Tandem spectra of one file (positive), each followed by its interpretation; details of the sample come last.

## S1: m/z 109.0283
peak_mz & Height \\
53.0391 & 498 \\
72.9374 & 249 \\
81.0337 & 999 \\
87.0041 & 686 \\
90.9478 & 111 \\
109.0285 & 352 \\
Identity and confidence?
Fragment formulas: 81.0337 C5H5O+, 53.0391 C4H5+. The ion is C6H5O2+. Retention time: 0.6 min.
Possible structures (probability): 0.09 5-Hydroxymethyl-2-furancarboxaldehyde, O=Cc1ccc(CO)o1 as [M+H-H2O]+ | 0.04 pyrylium-3-carbaldehyde, O=Cc1ccc[o+]c1 as [M]+ | 0.04 1,4-benzoquinone, O=C1C=CC(=O)C=C1 as [M+H]+ | 0.04 4-oxohexa-2,5-dienoic acid, C=CC(=O)C=CC(=O)O as [M+H-H2O]+ | 0.79 other

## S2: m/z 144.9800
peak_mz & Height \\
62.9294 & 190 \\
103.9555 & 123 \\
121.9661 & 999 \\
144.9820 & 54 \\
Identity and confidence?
No confident match or formula. Retention time: 2.3 min.

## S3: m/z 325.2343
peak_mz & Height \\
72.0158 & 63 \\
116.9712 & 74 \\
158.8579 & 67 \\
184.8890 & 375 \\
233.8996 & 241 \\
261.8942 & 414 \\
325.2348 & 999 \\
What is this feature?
No annotation. Retention time: 2.5 min.

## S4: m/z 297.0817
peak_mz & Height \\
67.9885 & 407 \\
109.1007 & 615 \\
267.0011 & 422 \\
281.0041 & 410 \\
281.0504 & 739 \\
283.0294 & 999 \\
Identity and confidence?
Unassigned. Retention time: 2.7 min.

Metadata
Acquired on: Q Exactive
Sample: run type: blank
Title: ONR Primary - Rat - fecal
